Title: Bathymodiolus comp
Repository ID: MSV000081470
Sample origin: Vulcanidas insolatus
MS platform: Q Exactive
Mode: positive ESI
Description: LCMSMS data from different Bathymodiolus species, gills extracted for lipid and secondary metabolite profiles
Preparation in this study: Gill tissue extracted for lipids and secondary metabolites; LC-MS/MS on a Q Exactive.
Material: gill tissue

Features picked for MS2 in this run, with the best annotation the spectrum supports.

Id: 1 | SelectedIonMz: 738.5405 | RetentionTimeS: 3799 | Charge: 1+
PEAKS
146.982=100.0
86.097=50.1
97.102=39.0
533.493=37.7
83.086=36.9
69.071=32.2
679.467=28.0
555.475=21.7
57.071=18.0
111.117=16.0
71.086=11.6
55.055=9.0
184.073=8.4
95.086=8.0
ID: C40H78NNaO7P+; most likely C40H78NO7P as [M+Na]+. No structure assigned. Class: Glycerophospholipids. Estimated probability 0.93.
Peak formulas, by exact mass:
  55.055: C4H7+
  57.071: C4H9+
  69.071: C5H9+
  71.086: C5H11+
  83.086: C6H11+
  86.097: C5H12N+
  95.086: C7H11+
  97.102: C7H13+
  111.117: C8H15+
  146.982: C2H5NaO4P+
  555.475: C35H64NaO3+

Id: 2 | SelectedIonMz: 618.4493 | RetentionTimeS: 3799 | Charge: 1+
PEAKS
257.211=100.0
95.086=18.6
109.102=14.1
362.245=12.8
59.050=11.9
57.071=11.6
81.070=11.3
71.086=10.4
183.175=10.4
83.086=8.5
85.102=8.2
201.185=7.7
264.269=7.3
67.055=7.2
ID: Ion formula C33H65NO7P+; adduct and structure open. Class: Glycerophospholipids. Estimated probability 0.94.
Peak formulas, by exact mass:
  57.071: C4H9+
  59.050: C3H7O+
  67.055: C5H7+
  71.086: C5H11+
  81.070: C6H9+
  83.086: C6H11+
  85.102: C6H13+
  95.086: C7H11+
  109.102: C8H13+
  183.175: C12H23O+
  201.185: C12H25O2+
  257.211: C15H29O3+
  264.269: C18H34N+

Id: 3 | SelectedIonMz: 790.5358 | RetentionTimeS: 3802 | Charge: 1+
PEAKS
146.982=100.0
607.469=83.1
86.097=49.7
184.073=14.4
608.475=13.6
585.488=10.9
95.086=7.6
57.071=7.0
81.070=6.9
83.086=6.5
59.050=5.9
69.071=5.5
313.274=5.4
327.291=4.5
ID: C43H78NNaO8P+; most likely C43H78NO8P as [M+Na]+. No structure assigned. Estimated probability 0.92.
Peak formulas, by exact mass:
  57.071: C4H9+
  59.050: C3H7O+
  69.071: C5H9+
  81.070: C6H9+
  83.086: C6H11+
  86.097: C5H12N+
  95.086: C7H11+
  146.982: C2H5NaO4P+
  313.274: C19H37O3+
  327.291: C20H39O3+

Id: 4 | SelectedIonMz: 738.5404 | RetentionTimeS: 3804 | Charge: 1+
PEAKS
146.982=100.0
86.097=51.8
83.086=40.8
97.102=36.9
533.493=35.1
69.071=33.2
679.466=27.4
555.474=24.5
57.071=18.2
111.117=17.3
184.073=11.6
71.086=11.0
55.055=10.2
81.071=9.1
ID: C40H78NNaO7P+; most likely C40H78NO7P as [M+Na]+. No structure assigned. Estimated probability 0.93.
Peak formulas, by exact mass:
  55.055: C4H7+
  57.071: C4H9+
  69.071: C5H9+
  71.086: C5H11+
  81.071: C6H9+
  83.086: C6H11+
  86.097: C5H12N+
  97.102: C7H13+
  111.117: C8H15+
  146.982: C2H5NaO4P+

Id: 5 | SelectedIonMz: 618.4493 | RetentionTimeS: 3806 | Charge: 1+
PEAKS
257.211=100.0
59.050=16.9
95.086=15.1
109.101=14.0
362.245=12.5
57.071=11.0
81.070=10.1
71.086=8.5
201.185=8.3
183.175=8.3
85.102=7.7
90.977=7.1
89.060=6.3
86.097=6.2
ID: Ion formula C33H65NO7P+; adduct and structure open. Class: Glycerophospholipids. Estimated probability 0.94.
Peak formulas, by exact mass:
  57.071: C4H9+
  59.050: C3H7O+
  71.086: C5H11+
  81.070: C6H9+
  85.102: C6H13+
  86.097: C5H12N+
  95.086: C7H11+
  109.101: C8H13+
  183.175: C12H23O+
  201.185: C12H25O2+
  257.211: C15H29O3+

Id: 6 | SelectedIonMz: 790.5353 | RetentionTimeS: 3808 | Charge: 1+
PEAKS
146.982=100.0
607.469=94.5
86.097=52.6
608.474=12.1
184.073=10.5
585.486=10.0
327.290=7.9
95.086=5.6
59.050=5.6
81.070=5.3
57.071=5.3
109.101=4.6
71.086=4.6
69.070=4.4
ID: C43H78NNaO8P+; most likely C43H78NO8P as [M+Na]+. No structure assigned. Class: Glycerophospholipids. Estimated probability 0.92.
Peak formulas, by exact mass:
  57.071: C4H9+
  59.050: C3H7O+
  69.070: C5H9+
  71.086: C5H11+
  81.070: C6H9+
  86.097: C5H12N+
  95.086: C7H11+
  109.101: C8H13+
  146.982: C2H5NaO4P+
  327.290: C20H39O3+
  585.486: C36H66NaO4+
  607.469: C38H64NaO4+

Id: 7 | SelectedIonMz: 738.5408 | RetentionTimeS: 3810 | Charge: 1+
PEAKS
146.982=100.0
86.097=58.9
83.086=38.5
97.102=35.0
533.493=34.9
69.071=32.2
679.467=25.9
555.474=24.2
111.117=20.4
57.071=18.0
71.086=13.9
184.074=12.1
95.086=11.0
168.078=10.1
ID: C40H78NNaO7P+; most likely C40H78NO7P as [M+Na]+. No structure assigned. Estimated probability 0.93.
Peak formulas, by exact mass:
  57.071: C4H9+
  69.071: C5H9+
  71.086: C5H11+
  83.086: C6H11+
  86.097: C5H12N+
  95.086: C7H11+
  97.102: C7H13+
  111.117: C8H15+
  146.982: C2H5NaO4P+
  679.467: C37H69NaO7P+ loss of C3H9N

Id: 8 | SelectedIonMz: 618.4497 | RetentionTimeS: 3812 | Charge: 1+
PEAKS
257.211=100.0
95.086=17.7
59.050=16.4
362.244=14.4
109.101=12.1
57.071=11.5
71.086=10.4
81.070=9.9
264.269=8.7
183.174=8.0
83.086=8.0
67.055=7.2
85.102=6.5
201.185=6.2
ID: Ion formula C33H65NO7P+; adduct and structure open. Class: Glycerophospholipids. Estimated probability 0.94.
Peak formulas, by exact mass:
  57.071: C4H9+
  59.050: C3H7O+
  67.055: C5H7+
  71.086: C5H11+
  81.070: C6H9+
  83.086: C6H11+
  85.102: C6H13+
  95.086: C7H11+
  109.101: C8H13+
  183.174: C12H23O+
  201.185: C12H25O2+
  257.211: C15H29O3+
  264.269: C18H34N+

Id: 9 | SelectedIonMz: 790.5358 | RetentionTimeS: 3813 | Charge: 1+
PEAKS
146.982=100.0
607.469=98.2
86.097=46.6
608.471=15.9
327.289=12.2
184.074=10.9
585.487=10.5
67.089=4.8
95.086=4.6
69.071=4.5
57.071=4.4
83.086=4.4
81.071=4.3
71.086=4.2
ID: C43H78NNaO8P+; most likely C43H78NO8P as [M+Na]+. No structure assigned. Class: Glycerophospholipids. Estimated probability 0.92.
Peak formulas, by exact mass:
  57.071: C4H9+
  69.071: C5H9+
  71.086: C5H11+
  81.071: C6H9+
  83.086: C6H11+
  86.097: C5H12N+
  95.086: C7H11+
  146.982: C2H5NaO4P+
  585.487: C36H66NaO4+
  607.469: C38H64NaO4+

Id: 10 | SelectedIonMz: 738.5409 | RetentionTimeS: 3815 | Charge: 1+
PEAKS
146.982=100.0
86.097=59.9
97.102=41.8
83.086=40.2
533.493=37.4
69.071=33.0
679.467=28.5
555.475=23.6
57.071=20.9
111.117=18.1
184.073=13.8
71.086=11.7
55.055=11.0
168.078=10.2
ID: C40H78NNaO7P+; most likely C40H78NO7P as [M+Na]+. No structure assigned. Class: Glycerophospholipids. Estimated probability 0.93.
Peak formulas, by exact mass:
  55.055: C4H7+
  57.071: C4H9+
  69.071: C5H9+
  71.086: C5H11+
  83.086: C6H11+
  86.097: C5H12N+
  97.102: C7H13+
  111.117: C8H15+
  146.982: C2H5NaO4P+
  555.475: C35H64NaO3+

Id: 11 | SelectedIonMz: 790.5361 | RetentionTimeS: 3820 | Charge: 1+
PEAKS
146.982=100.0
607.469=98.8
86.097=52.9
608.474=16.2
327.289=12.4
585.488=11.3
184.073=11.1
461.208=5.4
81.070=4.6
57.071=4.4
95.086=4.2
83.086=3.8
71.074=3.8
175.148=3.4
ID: C43H78NNaO8P+; most likely C43H78NO8P as [M+Na]+. No structure assigned. Class: Glycerophospholipids. Estimated probability 0.92.
Peak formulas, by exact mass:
  57.071: C4H9+
  81.070: C6H9+
  86.097: C5H12N+
  95.086: C7H11+
  146.982: C2H5NaO4P+
  461.208: C23H35NaO6P+

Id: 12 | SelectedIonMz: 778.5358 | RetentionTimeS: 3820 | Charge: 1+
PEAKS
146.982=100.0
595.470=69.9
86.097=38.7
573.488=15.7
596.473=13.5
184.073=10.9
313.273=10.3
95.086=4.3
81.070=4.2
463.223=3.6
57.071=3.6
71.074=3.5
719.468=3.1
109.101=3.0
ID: C42H78NNaO8P+; most likely C42H78NO8P as [M+Na]+. No structure assigned. Class: Glycerophospholipids. Estimated probability 0.93.
Peak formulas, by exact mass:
  81.070: C6H9+
  86.097: C5H12N+
  95.086: C7H11+
  146.982: C2H5NaO4P+

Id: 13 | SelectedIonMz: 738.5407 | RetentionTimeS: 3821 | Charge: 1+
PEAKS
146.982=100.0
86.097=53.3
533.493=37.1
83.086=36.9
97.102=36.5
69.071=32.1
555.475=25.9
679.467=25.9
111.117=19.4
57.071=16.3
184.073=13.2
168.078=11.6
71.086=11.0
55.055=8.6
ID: C40H78NNaO7P+; most likely C40H78NO7P as [M+Na]+. No structure assigned. Class: Glycerophospholipids. Estimated probability 0.93.
Peak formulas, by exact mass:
  55.055: C4H7+
  57.071: C4H9+
  69.071: C5H9+
  71.086: C5H11+
  83.086: C6H11+
  86.097: C5H12N+
  97.102: C7H13+
  111.117: C8H15+
  146.982: C2H5NaO4P+
  555.475: C35H64NaO3+

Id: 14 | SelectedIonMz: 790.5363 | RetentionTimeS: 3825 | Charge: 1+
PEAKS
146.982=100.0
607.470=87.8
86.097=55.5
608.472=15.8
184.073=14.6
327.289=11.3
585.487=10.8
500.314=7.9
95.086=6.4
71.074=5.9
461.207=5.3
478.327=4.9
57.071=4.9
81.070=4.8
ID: C43H78NNaO8P+; most likely C43H78NO8P as [M+Na]+. No structure assigned. Estimated probability 0.91.
Peak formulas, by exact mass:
  57.071: C4H9+
  81.070: C6H9+
  86.097: C5H12N+
  95.086: C7H11+
  146.982: C2H5NaO4P+
  327.289: C20H39O3+
  461.207: C23H35NaO6P+
  478.327: C22H50NNaO6P+
  585.487: C36H66NaO4+

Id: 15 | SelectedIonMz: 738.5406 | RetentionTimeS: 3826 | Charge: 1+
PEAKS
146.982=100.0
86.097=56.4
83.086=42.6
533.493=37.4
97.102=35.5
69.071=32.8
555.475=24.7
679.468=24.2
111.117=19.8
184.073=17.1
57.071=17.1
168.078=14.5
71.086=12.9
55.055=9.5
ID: C40H78NNaO7P+; most likely C40H78NO7P as [M+Na]+. No structure assigned. Estimated probability 0.93.
Peak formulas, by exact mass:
  55.055: C4H7+
  57.071: C4H9+
  69.071: C5H9+
  71.086: C5H11+
  83.086: C6H11+
  86.097: C5H12N+
  97.102: C7H13+
  111.117: C8H15+
  146.982: C2H5NaO4P+
  555.475: C35H64NaO3+
  679.468: C37H69NaO7P+ loss of C3H9N

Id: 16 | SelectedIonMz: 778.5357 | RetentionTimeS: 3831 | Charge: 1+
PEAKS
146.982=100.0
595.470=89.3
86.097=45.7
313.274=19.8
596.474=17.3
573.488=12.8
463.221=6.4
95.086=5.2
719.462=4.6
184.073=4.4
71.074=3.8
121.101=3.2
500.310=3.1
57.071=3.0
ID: C42H78NNaO8P+; most likely C42H78NO8P as [M+Na]+. No structure assigned. Class: Glycerophospholipids. Estimated probability 0.92.
Peak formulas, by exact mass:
  86.097: C5H12N+
  95.086: C7H11+
  146.982: C2H5NaO4P+
  313.274: C19H37O3+

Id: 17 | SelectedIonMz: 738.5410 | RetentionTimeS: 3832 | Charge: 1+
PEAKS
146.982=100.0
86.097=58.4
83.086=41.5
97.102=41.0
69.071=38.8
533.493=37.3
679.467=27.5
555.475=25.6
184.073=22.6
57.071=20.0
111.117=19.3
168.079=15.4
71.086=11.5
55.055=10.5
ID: C40H78NNaO7P+; most likely C40H78NO7P as [M+Na]+. No structure assigned. Estimated probability 0.93.
Peak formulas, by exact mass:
  55.055: C4H7+
  57.071: C4H9+
  69.071: C5H9+
  71.086: C5H11+
  83.086: C6H11+
  86.097: C5H12N+
  97.102: C7H13+
  111.117: C8H15+
  146.982: C2H5NaO4P+
  555.475: C35H64NaO3+
  679.467: C37H69NaO7P+ loss of C3H9N

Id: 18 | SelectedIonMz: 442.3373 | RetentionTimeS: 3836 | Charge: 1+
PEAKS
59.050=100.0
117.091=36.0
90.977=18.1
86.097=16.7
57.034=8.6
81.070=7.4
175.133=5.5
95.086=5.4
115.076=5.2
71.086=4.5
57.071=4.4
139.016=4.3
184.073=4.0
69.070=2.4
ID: [M+NH4]+ of C21H44O8: PPG (7), CC(O)COC(C)COC(C)COC(C)COC(C)COC(C)COC(C)CO, or an isomer much like it. Estimated probability 0.91.
Ranked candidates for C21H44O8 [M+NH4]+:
  PPG (7), CC(O)COC(C)COC(C)COC(C)COC(C)COC(C)COC(C)CO, p=0.33
  CC(O)COCC(C)OCC(C)OCC(C)OCC(C)OCC(C)OCC(C)O, p=0.06
  not listed, p=0.61
Peak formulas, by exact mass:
  57.034: C3H5O+
  57.071: C4H9+
  59.050: C3H7O+
  71.086: C5H11+
  81.070: C6H9+
  95.086: C7H11+
  115.076: C6H11O2+
  117.091: C6H13O2+
  175.133: C9H19O3+

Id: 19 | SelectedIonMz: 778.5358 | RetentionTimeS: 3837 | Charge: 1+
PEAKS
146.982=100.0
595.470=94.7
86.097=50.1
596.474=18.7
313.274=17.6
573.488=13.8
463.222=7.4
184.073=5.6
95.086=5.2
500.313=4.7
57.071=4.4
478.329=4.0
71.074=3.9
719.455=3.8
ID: C42H78NNaO8P+; most likely C42H78NO8P as [M+Na]+. No structure assigned. Estimated probability 0.92.
Peak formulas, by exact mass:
  57.071: C4H9+
  86.097: C5H12N+
  95.086: C7H11+
  146.982: C2H5NaO4P+
  313.274: C19H37O3+
  463.222: C23H37NaO6P+

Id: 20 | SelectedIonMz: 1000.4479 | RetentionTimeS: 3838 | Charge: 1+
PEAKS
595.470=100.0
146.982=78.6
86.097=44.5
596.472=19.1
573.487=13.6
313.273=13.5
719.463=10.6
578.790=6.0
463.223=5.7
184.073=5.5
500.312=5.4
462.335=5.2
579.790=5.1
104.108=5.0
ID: Unknown.

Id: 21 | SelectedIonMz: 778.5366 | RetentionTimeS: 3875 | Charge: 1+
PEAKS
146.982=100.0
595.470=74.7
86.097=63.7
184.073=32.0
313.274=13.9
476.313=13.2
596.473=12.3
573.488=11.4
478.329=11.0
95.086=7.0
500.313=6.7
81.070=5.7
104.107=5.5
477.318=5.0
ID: C42H78NNaO8P+; most likely C42H78NO8P as [M+Na]+. No structure assigned. Class: Glycerophospholipids. Estimated probability 0.91.
Peak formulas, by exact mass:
  81.070: C6H9+
  86.097: C5H12N+
  95.086: C7H11+
  104.107: C5H14NO+
  146.982: C2H5NaO4P+
  476.313: C22H48NNaO6P+

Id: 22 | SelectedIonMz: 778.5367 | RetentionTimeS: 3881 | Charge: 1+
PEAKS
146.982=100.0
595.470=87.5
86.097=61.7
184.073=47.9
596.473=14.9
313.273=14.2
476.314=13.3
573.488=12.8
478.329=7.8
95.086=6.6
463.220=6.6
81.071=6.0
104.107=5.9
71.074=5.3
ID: C42H78NNaO8P+; most likely C42H78NO8P as [M+Na]+. No structure assigned. Class: Glycerophospholipids. Estimated probability 0.91.
Peak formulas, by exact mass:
  81.071: C6H9+
  86.097: C5H12N+
  95.086: C7H11+
  104.107: C5H14NO+
  146.982: C2H5NaO4P+
  478.329: C22H50NNaO6P+

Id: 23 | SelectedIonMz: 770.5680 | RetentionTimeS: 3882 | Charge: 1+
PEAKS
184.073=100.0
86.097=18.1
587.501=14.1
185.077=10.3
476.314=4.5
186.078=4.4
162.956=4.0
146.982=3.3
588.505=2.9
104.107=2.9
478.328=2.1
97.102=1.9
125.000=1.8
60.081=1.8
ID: C43H81NO8P+; most likely C43H80NO8P as [M+H]+. No structure assigned. Class: Glycerophospholipids. Estimated probability 0.95.
Peak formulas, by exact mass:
  86.097: C5H12N+
  184.073: C5H15NO4P+
  476.314: C24H47NO6P+

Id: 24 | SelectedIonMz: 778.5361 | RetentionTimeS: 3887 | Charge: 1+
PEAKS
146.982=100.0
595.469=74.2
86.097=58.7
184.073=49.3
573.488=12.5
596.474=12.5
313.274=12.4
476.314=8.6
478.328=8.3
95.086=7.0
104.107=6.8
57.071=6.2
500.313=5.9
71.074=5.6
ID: C42H78NNaO8P+; most likely C42H78NO8P as [M+Na]+. No structure assigned. Class: Glycerophospholipids. Estimated probability 0.91.
Peak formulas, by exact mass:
  57.071: C4H9+
  86.097: C5H12N+
  95.086: C7H11+
  104.107: C5H14NO+
  146.982: C2H5NaO4P+
  313.274: C19H37O3+
  478.328: C22H50NNaO6P+
  500.313: C24H48NNaO6P+

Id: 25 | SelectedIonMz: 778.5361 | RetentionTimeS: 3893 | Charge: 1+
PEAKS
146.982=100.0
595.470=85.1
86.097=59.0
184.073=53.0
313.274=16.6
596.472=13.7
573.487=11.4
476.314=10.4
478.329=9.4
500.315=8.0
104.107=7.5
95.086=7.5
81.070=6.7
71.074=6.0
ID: C42H78NNaO8P+; most likely C42H78NO8P as [M+Na]+. No structure assigned. Class: Glycerophospholipids. Estimated probability 0.91.
Peak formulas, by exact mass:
  81.070: C6H9+
  86.097: C5H12N+
  95.086: C7H11+
  104.107: C5H14NO+
  146.982: C2H5NaO4P+
  313.274: C19H37O3+
  478.329: C22H50NNaO6P+
  573.487: C35H66NaO4+

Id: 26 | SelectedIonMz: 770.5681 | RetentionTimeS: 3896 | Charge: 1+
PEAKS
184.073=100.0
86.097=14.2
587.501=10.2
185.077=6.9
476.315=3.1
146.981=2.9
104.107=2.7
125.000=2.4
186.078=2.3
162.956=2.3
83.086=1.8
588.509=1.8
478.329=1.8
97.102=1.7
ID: C43H81NO8P+; most likely C43H80NO8P as [M+H]+. No structure assigned. Class: Glycerophospholipids. Estimated probability 0.96.
Peak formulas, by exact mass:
  86.097: C5H12N+
  184.073: C5H15NO4P+

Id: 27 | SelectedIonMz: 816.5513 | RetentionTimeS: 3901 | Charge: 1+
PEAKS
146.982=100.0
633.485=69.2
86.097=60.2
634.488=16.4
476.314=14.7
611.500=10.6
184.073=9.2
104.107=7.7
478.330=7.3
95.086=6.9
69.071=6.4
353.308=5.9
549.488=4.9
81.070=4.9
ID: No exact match. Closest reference: PC 36:4 ([M+Na]+ 804.5514), shifted by +12.0000 (+C). (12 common, 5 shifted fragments) Formula C45H80NO8P, [M+Na]+. Treat the relationship as a lead only.
Peak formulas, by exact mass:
  81.070: C6H9+
  86.097: C5H12N+
  95.086: C7H11+
  146.982: C2H5NaO4P+
  633.485: C33H71NaO7P+

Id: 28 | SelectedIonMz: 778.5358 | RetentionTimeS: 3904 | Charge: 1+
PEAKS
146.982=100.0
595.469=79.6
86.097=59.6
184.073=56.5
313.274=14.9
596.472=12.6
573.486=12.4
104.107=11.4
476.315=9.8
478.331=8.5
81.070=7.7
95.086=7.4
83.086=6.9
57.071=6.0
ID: C42H78NNaO8P+; most likely C42H78NO8P as [M+Na]+. No structure assigned. Class: Glycerophospholipids. Estimated probability 0.91.
Peak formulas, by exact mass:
  57.071: C4H9+
  81.070: C6H9+
  83.086: C6H11+
  86.097: C5H12N+
  95.086: C7H11+
  104.107: C5H14NO+
  146.982: C2H5NaO4P+
  313.274: C19H37O3+
  476.315: C24H47NO6P+
  478.331: C24H49NO6P+
  573.486: C35H66NaO4+

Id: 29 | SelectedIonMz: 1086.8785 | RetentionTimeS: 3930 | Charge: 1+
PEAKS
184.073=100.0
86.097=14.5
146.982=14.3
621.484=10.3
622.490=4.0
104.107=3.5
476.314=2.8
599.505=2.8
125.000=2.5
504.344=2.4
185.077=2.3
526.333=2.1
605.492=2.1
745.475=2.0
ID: No annotation.

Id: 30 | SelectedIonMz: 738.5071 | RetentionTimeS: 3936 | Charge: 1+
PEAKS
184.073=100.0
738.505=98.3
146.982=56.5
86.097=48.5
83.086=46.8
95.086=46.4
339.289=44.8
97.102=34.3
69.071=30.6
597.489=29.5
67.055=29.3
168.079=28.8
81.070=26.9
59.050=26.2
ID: Ion formula C41H73NO8P+; adduct and structure open. Class: Glycerophospholipids. Estimated probability 0.93.
Peak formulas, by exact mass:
  59.050: C3H7O+
  67.055: C5H7+
  69.071: C5H9+
  81.070: C6H9+
  83.086: C6H11+
  86.097: C5H12N+
  95.086: C7H11+
  97.102: C7H13+
  168.079: C5H15NO3P+
  184.073: C5H15NO4P+
  339.289: C21H39O3+
  597.489: C39H65O4+
  738.505: precursor
